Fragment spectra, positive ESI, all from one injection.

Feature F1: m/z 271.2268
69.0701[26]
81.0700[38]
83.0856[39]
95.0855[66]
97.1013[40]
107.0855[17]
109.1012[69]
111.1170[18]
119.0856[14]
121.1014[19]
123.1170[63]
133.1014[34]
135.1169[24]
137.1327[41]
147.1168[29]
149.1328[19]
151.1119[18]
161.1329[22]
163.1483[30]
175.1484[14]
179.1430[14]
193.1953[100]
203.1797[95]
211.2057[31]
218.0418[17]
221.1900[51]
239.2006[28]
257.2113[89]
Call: Composition C16H31O3+; not identified further. Observed at 22.5 min.
Peaks:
m/z 69.0701 C5H9+
m/z 81.0700 C6H9+
m/z 83.0856 C6H11+
m/z 95.0855 C7H11+
m/z 97.1013 C7H13+
m/z 107.0855 C8H11+
m/z 109.1012 C8H13+
m/z 111.1170 C8H15+
m/z 119.0856 C9H11+
m/z 121.1014 C9H13+
m/z 123.1170 C9H15+
m/z 133.1014 C10H13+
m/z 135.1169 C10H15+
m/z 137.1327 C10H17+
m/z 147.1168 C11H15+
m/z 149.1328 C11H17+
m/z 175.1484 C13H19+ (C3H12O3 lost)
m/z 193.1953 C14H25+ (C2H6O3 lost)
m/z 203.1797 C15H23+ (CH8O3 lost)
m/z 211.2057 C14H27O+ (C2H4O2 lost)
m/z 221.1900 C15H25O+ (CH6O2 lost)
m/z 239.2006 C15H27O2+ (CH4O lost)
m/z 257.2113 C15H29O3+ (CH2 lost)

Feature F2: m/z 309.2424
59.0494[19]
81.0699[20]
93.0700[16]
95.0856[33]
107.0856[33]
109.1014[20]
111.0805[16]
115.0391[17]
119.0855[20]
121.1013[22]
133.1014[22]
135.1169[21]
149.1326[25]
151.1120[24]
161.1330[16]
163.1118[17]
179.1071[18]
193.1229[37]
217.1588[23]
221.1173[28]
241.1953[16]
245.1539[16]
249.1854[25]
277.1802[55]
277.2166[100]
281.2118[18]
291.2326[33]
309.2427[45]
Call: Composition C19H33O3+; not identified further. Observed at 22.5 min.
Peaks:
m/z 59.0494 C3H7O+
m/z 81.0699 C6H9+
m/z 93.0700 C7H9+
m/z 95.0856 C7H11+
m/z 107.0856 C8H11+
m/z 109.1014 C8H13+
m/z 111.0805 C7H11O+
m/z 115.0391 C5H7O3+
m/z 119.0855 C9H11+
m/z 121.1013 C9H13+
m/z 133.1014 C10H13+
m/z 135.1169 C10H15+
m/z 149.1326 C11H17+
m/z 151.1120 C10H15O+
m/z 161.1330 C12H17+
m/z 163.1118 C11H15O+
m/z 179.1071 C11H15O2+
m/z 193.1229 C12H17O2+
m/z 241.1953 C18H25+ (CH8O3 lost)
m/z 249.1854 C16H25O2+ (C3H8O lost)
m/z 277.2166 C18H29O2+ (CH4O lost)
m/z 281.2118 C17H29O3+ (C2H4 lost)
m/z 291.2326 C19H31O2+ (H2O lost)
m/z 309.2427 precursor

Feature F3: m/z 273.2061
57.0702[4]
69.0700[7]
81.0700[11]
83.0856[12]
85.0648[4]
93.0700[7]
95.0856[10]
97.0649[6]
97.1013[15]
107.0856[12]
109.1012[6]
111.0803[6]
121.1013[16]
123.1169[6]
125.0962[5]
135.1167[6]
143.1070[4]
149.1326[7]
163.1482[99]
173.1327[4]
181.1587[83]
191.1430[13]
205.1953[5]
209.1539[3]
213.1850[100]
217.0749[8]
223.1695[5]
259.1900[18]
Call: Likely formula C15H28O4 ([M+H]+, ion C15H29O4+). Class: Fatty Acyls. Observed at 22.5 min.
Peaks:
m/z 69.0700 C5H9+
m/z 81.0700 C6H9+
m/z 83.0856 C6H11+
m/z 93.0700 C7H9+
m/z 95.0856 C7H11+
m/z 97.0649 C6H9O+
m/z 97.1013 C7H13+
m/z 107.0856 C8H11+
m/z 109.1012 C8H13+
m/z 111.0803 C7H11O+
m/z 121.1013 C9H13+
m/z 123.1169 C9H15+
m/z 125.0962 C8H13O+
m/z 135.1167 C10H15+
m/z 143.1070 C8H15O2+
m/z 149.1326 C11H17+
m/z 163.1482 C12H19+
m/z 173.1327 C13H17+
m/z 181.1587 C12H21O+ (C3H8O3 lost)
m/z 191.1430 C13H19O+ (C2H10O3 lost)
m/z 213.1850 C13H25O2+ (C2H4O2 lost)
m/z 223.1695 C14H23O2+ (CH6O2 lost)
m/z 259.1900 C14H27O4+ (CH2 lost)

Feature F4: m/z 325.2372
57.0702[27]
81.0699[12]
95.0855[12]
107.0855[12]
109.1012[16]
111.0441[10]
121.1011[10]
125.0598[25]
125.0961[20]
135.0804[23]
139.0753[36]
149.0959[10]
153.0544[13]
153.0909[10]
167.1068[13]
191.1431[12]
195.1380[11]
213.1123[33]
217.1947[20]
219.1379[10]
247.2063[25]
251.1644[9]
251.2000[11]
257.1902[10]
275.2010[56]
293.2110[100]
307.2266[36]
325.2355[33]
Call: Likely formula C19H32O4 ([M+H]+, ion C19H33O4+). Observed at 22.6 min.
Peaks:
m/z 57.0702 C4H9+
m/z 81.0699 C6H9+
m/z 95.0855 C7H11+
m/z 107.0855 C8H11+
m/z 109.1012 C8H13+
m/z 111.0441 C6H7O2+
m/z 121.1011 C9H13+
m/z 125.0598 C7H9O2+
m/z 125.0961 C8H13O+
m/z 135.0804 C9H11O+
m/z 139.0753 C8H11O2+
m/z 149.0959 C10H13O+
m/z 153.0544 C8H9O3+
m/z 153.0909 C9H13O2+
m/z 167.1068 C10H15O2+
m/z 191.1431 C13H19O+
m/z 195.1380 C12H19O2+
m/z 213.1123 C11H17O4+
m/z 217.1947 C16H25+
m/z 247.2063 C17H27O+ (C2H6O3 lost)
m/z 251.1644 C15H23O3+ (C4H10O lost)
m/z 251.2000 C16H27O2+ (C3H6O2 lost)
m/z 257.1902 C18H25O+ (CH8O3 lost)
m/z 275.2010 C18H27O2+ (CH6O2 lost)
m/z 293.2110 C18H29O3+ (CH4O lost)
m/z 307.2266 C19H31O3+ (H2O lost)
m/z 325.2355 precursor

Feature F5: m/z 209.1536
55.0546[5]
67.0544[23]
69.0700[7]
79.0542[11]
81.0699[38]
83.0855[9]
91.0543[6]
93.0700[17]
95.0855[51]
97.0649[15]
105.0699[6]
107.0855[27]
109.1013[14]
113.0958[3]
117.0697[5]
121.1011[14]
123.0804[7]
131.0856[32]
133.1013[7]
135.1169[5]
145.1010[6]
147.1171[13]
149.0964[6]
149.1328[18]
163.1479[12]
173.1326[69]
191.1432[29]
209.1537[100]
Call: Composition C13H21O2+; not identified further. Observed at 22.6 min.
Peaks:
m/z 55.0546 C4H7+
m/z 67.0544 C5H7+
m/z 69.0700 C5H9+
m/z 79.0542 C6H7+
m/z 81.0699 C6H9+
m/z 83.0855 C6H11+
m/z 91.0543 C7H7+
m/z 93.0700 C7H9+
m/z 95.0855 C7H11+
m/z 97.0649 C6H9O+
m/z 105.0699 C8H9+
m/z 107.0855 C8H11+
m/z 109.1013 C8H13+
m/z 113.0958 C7H13O+ (C6H8O lost)
m/z 121.1011 C9H13+ (C4H8O2 lost)
m/z 123.0804 C8H11O+ (C5H10O lost)
m/z 131.0856 C10H11+ (C3H10O2 lost)
m/z 133.1013 C10H13+ (C3H8O2 lost)
m/z 135.1169 C10H15+ (C3H6O2 lost)
m/z 145.1010 C11H13+ (C2H8O2 lost)
m/z 147.1171 C11H15+ (C2H6O2 lost)
m/z 149.0964 C10H13O+ (C3H8O lost)
m/z 149.1328 C11H17+ (C2H4O2 lost)
m/z 163.1479 C12H19+ (CH2O2 lost)
m/z 173.1326 C13H17+ (2 H2O lost)
m/z 191.1432 C13H19O+ (H2O lost)
m/z 209.1537 precursor

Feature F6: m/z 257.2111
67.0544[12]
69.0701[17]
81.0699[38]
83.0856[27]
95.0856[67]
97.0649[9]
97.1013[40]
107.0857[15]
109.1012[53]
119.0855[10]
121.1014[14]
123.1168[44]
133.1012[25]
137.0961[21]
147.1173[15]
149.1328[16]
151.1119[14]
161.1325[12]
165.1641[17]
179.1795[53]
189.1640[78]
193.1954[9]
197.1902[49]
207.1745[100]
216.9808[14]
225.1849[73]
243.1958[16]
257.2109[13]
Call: Composition C15H29O3+; not identified further. Observed at 22.7 min.
Peaks:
m/z 67.0544 C5H7+
m/z 69.0701 C5H9+
m/z 81.0699 C6H9+
m/z 83.0856 C6H11+
m/z 95.0856 C7H11+
m/z 97.0649 C6H9O+
m/z 97.1013 C7H13+
m/z 107.0857 C8H11+
m/z 109.1012 C8H13+
m/z 119.0855 C9H11+
m/z 121.1014 C9H13+
m/z 123.1168 C9H15+
m/z 133.1012 C10H13+
m/z 137.0961 C9H13O+
m/z 161.1325 C12H17+ (C3H12O3 lost)
m/z 165.1641 C12H21+ (C3H8O3 lost)
m/z 179.1795 C13H23+ (C2H6O3 lost)
m/z 189.1640 C14H21+ (CH8O3 lost)
m/z 193.1954 C14H25+ (CH2O2 + H2O lost)
m/z 197.1902 C13H25O+ (C2H4O2 lost)
m/z 207.1745 C14H23O+ (CH6O2 lost)
m/z 225.1849 C14H25O2+ (CH4O lost)
m/z 243.1958 C14H27O3+ (CH2 lost)
m/z 257.2109 precursor

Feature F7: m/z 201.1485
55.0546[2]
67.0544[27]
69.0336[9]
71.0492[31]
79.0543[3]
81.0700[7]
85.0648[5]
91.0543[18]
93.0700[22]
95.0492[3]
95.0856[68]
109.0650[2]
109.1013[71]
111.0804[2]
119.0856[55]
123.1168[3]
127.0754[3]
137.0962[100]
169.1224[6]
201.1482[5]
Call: Composition C11H21O3+; not identified further. Observed at 22.7 min.
Peaks:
m/z 67.0544 C5H7+
m/z 69.0336 C4H5O+
m/z 71.0492 C4H7O+
m/z 81.0700 C6H9+
m/z 85.0648 C5H9O+
m/z 91.0543 C7H7+
m/z 93.0700 C7H9+
m/z 95.0856 C7H11+
m/z 109.1013 C8H13+ (C3H8O3 lost)
m/z 119.0856 C9H11+ (C2H10O3 lost)
m/z 137.0962 C9H13O+ (C2H8O2 lost)
m/z 169.1224 C10H17O2+ (CH4O lost)
m/z 201.1482 precursor

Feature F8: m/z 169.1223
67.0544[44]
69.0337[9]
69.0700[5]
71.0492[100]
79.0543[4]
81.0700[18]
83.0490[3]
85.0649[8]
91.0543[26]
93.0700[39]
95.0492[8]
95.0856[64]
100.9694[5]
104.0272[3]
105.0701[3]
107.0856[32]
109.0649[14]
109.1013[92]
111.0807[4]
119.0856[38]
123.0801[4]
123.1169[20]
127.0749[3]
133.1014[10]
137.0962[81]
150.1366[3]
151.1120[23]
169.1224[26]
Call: Composition C10H17O2+; not identified further. Observed at 22.7 min.
Peaks:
m/z 67.0544 C5H7+
m/z 69.0337 C4H5O+
m/z 69.0700 C5H9+
m/z 71.0492 C4H7O+ (C6H10O lost)
m/z 81.0700 C6H9+ (C4H8O2 lost)
m/z 85.0649 C5H9O+ (C5H8O lost)
m/z 91.0543 C7H7+ (C3H10O2 lost)
m/z 93.0700 C7H9+ (C3H8O2 lost)
m/z 95.0492 C6H7O+ (C4H10O lost)
m/z 95.0856 C7H11+ (C3H6O2 lost)
m/z 107.0856 C8H11+ (C2H6O2 lost)
m/z 109.0649 C7H9O+ (C3H8O lost)
m/z 109.1013 C8H13+ (C2H4O2 lost)
m/z 111.0807 C7H11O+ (C3H6O lost)
m/z 119.0856 C9H11+ (CH6O2 lost)
m/z 123.0801 C8H11O+ (C2H6O lost)
m/z 123.1169 C9H15+ (CH2O2 lost)
m/z 133.1014 C10H13+ (2 H2O lost)
m/z 137.0962 C9H13O+ (CH4O lost)
m/z 151.1120 C10H15O+ (H2O lost)
m/z 169.1224 precursor

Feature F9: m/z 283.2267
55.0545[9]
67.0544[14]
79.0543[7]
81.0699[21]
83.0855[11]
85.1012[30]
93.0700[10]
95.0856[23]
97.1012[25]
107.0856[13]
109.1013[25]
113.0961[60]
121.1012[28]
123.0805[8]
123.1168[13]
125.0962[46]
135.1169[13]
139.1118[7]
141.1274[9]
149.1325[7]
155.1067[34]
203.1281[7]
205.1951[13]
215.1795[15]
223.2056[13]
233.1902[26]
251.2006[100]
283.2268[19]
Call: Composition C17H31O3+; not identified further. Class: Fatty Acyls. Observed at 22.8 min.
Peaks:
m/z 55.0545 C4H7+
m/z 67.0544 C5H7+
m/z 79.0543 C6H7+
m/z 81.0699 C6H9+
m/z 83.0855 C6H11+
m/z 85.1012 C6H13+
m/z 93.0700 C7H9+
m/z 95.0856 C7H11+
m/z 97.1012 C7H13+
m/z 107.0856 C8H11+
m/z 109.1013 C8H13+
m/z 113.0961 C7H13O+
m/z 121.1012 C9H13+
m/z 123.0805 C8H11O+
m/z 123.1168 C9H15+
m/z 125.0962 C8H13O+
m/z 135.1169 C10H15+
m/z 139.1118 C9H15O+
m/z 141.1274 C9H17O+
m/z 149.1325 C11H17+
m/z 155.1067 C9H15O2+
m/z 205.1951 C15H25+ (C2H6O3 lost)
m/z 215.1795 C16H23+ (CH8O3 lost)
m/z 223.2056 C15H27O+ (C2H4O2 lost)
m/z 233.1902 C16H25O+ (CH6O2 lost)
m/z 251.2006 C16H27O2+ (CH4O lost)
m/z 283.2268 precursor

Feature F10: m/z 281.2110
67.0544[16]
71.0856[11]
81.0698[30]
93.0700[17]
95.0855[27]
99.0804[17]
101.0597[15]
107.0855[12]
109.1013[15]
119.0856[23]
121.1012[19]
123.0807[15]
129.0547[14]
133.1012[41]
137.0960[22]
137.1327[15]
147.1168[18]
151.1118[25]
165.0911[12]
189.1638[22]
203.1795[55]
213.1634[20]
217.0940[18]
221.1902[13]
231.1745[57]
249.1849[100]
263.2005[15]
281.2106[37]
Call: Composition C17H29O3+; not identified further. Observed at 22.8 min.
Peaks:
m/z 67.0544 C5H7+
m/z 71.0856 C5H11+
m/z 81.0698 C6H9+
m/z 93.0700 C7H9+
m/z 95.0855 C7H11+
m/z 99.0804 C6H11O+
m/z 101.0597 C5H9O2+
m/z 107.0855 C8H11+
m/z 109.1013 C8H13+
m/z 119.0856 C9H11+
m/z 121.1012 C9H13+
m/z 123.0807 C8H11O+
m/z 129.0547 C6H9O3+
m/z 133.1012 C10H13+
m/z 137.0960 C9H13O+
m/z 137.1327 C10H17+
m/z 147.1168 C11H15+
m/z 151.1118 C10H15O+
m/z 165.0911 C10H13O2+
m/z 189.1638 C14H21+ (C3H8O3 lost)
m/z 203.1795 C15H23+ (C2H6O3 lost)
m/z 213.1634 C16H21+ (CH8O3 lost)
m/z 221.1902 C15H25O+ (C2H4O2 lost)
m/z 231.1745 C16H23O+ (CH6O2 lost)
m/z 249.1849 C16H25O2+ (CH4O lost)
m/z 263.2005 C17H27O2+ (H2O lost)
m/z 281.2106 precursor

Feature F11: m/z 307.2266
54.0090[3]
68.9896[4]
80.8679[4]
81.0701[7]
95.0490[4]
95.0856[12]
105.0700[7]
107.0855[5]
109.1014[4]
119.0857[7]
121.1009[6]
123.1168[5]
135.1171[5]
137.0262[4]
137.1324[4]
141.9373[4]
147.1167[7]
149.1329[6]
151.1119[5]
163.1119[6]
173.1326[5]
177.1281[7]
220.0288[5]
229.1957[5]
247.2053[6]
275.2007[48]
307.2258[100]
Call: Likely formula C19H30O3 ([M+H]+, ion C19H31O3+). Observed at 22.8 min.
Peaks:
m/z 81.0701 C6H9+
m/z 95.0490 C6H7O+
m/z 95.0856 C7H11+
m/z 105.0700 C8H9+
m/z 107.0855 C8H11+
m/z 109.1014 C8H13+
m/z 119.0857 C9H11+
m/z 121.1009 C9H13+
m/z 123.1168 C9H15+
m/z 135.1171 C10H15+
m/z 137.1324 C10H17+
m/z 147.1167 C11H15+
m/z 149.1329 C11H17+
m/z 151.1119 C10H15O+
m/z 163.1119 C11H15O+
m/z 173.1326 C13H17+
m/z 177.1281 C12H17O+
m/z 229.1957 C17H25+ (C2H6O3 lost)
m/z 247.2053 C17H27O+ (C2H4O2 lost)
m/z 275.2007 C18H27O2+ (CH4O lost)
m/z 307.2258 precursor

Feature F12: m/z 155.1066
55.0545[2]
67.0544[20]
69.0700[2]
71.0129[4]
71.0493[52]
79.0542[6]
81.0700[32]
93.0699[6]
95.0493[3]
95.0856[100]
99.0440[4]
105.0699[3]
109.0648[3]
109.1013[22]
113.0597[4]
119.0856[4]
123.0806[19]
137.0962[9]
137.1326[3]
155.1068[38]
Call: Composition C9H15O2+; not identified further. Observed at 22.8 min.
Peaks:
m/z 67.0544 C5H7+ (C4H8O2 lost)
m/z 71.0493 C4H7O+ (C5H8O lost)
m/z 79.0542 C6H7+ (C3H8O2 lost)
m/z 81.0700 C6H9+ (C3H6O2 lost)
m/z 93.0699 C7H9+ (C2H6O2 lost)
m/z 95.0856 C7H11+ (C2H4O2 lost)
m/z 109.1013 C8H13+ (CH2O2 lost)
m/z 113.0597 C6H9O2+ (C3H6 lost)
m/z 119.0856 C9H11+ (2 H2O lost)
m/z 123.0806 C8H11O+ (CH4O lost)
m/z 137.0962 C9H13O+ (H2O lost)
m/z 155.1068 precursor

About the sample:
Source given for the study: environmental samples
Study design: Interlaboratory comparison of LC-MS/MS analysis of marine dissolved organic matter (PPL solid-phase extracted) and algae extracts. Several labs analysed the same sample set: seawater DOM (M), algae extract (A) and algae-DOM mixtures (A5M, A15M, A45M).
Extract: PPL solid-phase extraction
Material: algae extract 45% in marine DOM
Method: laboratory 24
Dataset: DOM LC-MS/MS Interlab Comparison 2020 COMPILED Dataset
